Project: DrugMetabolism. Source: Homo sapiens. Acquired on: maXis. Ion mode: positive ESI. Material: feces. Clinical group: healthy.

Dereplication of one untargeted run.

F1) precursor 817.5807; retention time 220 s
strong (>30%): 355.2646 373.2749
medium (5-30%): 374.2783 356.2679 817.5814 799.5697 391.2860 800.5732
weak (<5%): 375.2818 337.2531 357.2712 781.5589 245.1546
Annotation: Tentative composition C48H81O10+. Estimated probability 0.72.
Peak formulas, by exact mass: m/z 355.2646 C24H35O2+; m/z 373.2749 C24H37O3+; m/z 391.2860 C24H39O4+; m/z 799.5697 C48H79O9+; m/z 817.5814 C48H81O10+ (precursor)

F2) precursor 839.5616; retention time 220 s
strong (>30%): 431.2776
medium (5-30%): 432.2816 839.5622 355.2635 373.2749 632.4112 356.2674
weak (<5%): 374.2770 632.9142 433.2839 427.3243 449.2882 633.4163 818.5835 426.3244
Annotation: Ion formula C48H80NaO10+; adduct and structure open. Likely class: Steroids and steroid derivatives. Estimated probability 1.00.
Peak formulas, by exact mass: m/z 355.2635 C24H35O2+; m/z 373.2749 C24H37O3+; m/z 839.5622 C48H80NaO10+ (precursor)

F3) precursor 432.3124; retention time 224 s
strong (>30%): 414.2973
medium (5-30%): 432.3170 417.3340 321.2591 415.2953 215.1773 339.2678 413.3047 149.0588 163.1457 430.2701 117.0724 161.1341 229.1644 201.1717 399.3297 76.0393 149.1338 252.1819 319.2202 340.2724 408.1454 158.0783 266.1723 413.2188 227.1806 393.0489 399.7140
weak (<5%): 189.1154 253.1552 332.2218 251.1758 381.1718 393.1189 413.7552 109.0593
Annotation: Ion formula C26H42NO4+; adduct and structure open. Estimated probability 0.99.
Peak formulas, by exact mass: m/z 76.0393 C2H6NO2+; m/z 149.0588 C9H9O2+; m/z 215.1773 C16H23+; m/z 227.1806 C17H23+; m/z 266.1723 C15H24NO3+; m/z 321.2591 C24H33+; m/z 332.2218 C20H30NO3+; m/z 339.2678 C24H35O+; m/z 414.2973 C26H40NO3+

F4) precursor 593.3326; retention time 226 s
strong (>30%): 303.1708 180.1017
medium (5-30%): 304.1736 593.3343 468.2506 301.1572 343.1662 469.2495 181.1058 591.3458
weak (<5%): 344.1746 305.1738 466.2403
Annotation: Likely formula C33H44N4O6 ([M+H]+, ion C33H45N4O6+). Likely class: Tetrapyrroles and derivatives. Estimated probability 0.99.
Possible structures for C33H44N4O6 [M+H]+ (probability): Urobilinogen, CCC1=C(C)C(Cc2[nH]c(Cc3[nH]c(CC4NC(=O)C(C)=C4CC)c(C)c3CCC(=O)O)c(CCC(=O)O)c2C)NC1=O (0.47); CCC1=C(C)C(Cc2[nH]c(Cc3[nH]c(CC4NC(=O)C(CC)=C4C)c(C)c3CCC(=O)O)c(CCC(=O)O)c2C)NC1=O (0.14); not listed (0.39)
Peak formulas, by exact mass: m/z 180.1017 C10H14NO2+; m/z 301.1572 C22H21O+; m/z 344.1746 C22H22N3O+; m/z 469.2495 C30H33N2O3+; m/z 593.3343 C33H45N4O6+ (precursor)

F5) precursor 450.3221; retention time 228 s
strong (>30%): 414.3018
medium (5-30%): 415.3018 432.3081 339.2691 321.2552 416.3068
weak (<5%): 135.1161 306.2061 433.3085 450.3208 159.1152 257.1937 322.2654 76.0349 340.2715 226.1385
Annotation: C26H43NO5, [M+H]+: Glycoursodeoxycholic acid or an isomer (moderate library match). CC(CCC(=O)NCC(=O)O)C1CCC2C3C(O)CC4CC(O)CCC4(C)C3CCC12C The spectrum does not separate it from Glycohyodeoxycholic acid (CC(CCC(=O)NCC(=O)O)C1CCC2C3CC(O)C4CC(O)CCC4(C)C3CCC12C). (Lipids and lipid-like molecules > Steroids and steroid derivatives).
Peak formulas, by exact mass: m/z 321.2552 C24H33+; m/z 339.2691 C24H35O+; m/z 414.3018 C26H40NO3+; m/z 432.3081 C26H42NO4+; m/z 450.3208 C26H44NO5+ (precursor)

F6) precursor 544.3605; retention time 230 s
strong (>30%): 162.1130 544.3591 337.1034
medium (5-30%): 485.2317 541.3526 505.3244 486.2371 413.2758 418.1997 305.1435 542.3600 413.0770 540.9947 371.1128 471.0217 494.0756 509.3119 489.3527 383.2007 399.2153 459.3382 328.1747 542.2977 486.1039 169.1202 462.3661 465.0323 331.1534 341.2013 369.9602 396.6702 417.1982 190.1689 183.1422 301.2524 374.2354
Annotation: Ion formula C30H51NNaO6+; adduct and structure open. Likely class: Steroids and steroid derivatives. This ion alone may not settle the call. Estimated probability 0.91.
Peak formulas, by exact mass: m/z 162.1130 C7H16NO3+; m/z 301.2524 C21H33O+; m/z 331.1534 C17H24NaO5+; m/z 399.2153 C22H32NaO5+; m/z 544.3591 C30H51NNaO6+ (precursor)

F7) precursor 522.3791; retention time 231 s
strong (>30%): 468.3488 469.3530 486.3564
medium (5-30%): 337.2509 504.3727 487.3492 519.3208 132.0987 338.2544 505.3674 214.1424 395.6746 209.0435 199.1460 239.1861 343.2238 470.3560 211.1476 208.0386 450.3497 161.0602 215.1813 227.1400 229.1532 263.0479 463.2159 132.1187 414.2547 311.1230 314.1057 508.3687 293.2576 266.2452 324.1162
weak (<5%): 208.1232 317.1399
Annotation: Ion formula C30H52NO6+; adduct and structure open. Likely class: Steroids and steroid derivatives. Estimated probability 0.93.
Possible structures for C30H51NO6 [M+H]+ (probability): CC(CCC(=O)NCCCCCC(=O)O)C1CCC2C3C(O)CC4CC(O)CCC4(C)C3CC(O)C12C (0.20); COC(=O)C(NC(=O)CCC(C)C1CCC2C3C(O)CC4CC(O)CCC4(C)C3CC(O)C12C)C(C)C (0.12); CCOC(=O)CCCNC(=O)CCC(C)C1CCC2C3C(O)CC4CC(O)CCC4(C)C3CC(O)C12C (0.11); not listed (0.57)
Peak formulas, by exact mass: m/z 161.0602 C10H9O2+; m/z 199.1460 C15H19+; m/z 209.0435 C10H9O5+; m/z 211.1476 C16H19+; m/z 214.1424 C11H20NO3+; m/z 227.1400 C16H19O+; m/z 266.2452 C17H32NO+; m/z 338.2544 C16H36NO6+; m/z 468.3488 C30H46NO3+; m/z 486.3564 C30H48NO4+

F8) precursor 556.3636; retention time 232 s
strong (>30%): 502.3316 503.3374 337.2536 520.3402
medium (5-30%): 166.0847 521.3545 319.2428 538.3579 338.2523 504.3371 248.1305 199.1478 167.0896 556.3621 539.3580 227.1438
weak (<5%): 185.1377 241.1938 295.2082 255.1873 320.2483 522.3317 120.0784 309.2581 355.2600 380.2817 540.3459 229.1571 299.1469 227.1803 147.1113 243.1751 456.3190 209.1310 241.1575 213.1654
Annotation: Level 3: C33H49NO6 | [M+H]+ | Phe-CA or isomer | CC(CCC(=O)NC(Cc1ccccc1)C(=O)O)C1CCC2C3C(O)CC4CC(O)CCC4(C)C3CC(O)C12C.
Peak formulas, by exact mass: m/z 166.0847 C9H12NO2+; m/z 199.1478 C15H19+; m/z 209.1310 C16H17+; m/z 227.1438 C16H19O+; m/z 227.1803 C17H23+; m/z 229.1571 C16H21O+; m/z 241.1575 C17H21O+; m/z 241.1938 C18H25+; m/z 243.1751 C17H23O+; m/z 295.2082 C14H31O6+; m/z 309.2581 C23H33+; m/z 319.2428 C24H31+; m/z 337.2536 C24H33O+; m/z 355.2600 C24H35O2+; m/z 502.3316 C33H44NO3+; m/z 520.3402 C33H46NO4+; m/z 556.3621 C33H50NO6+ (precursor)
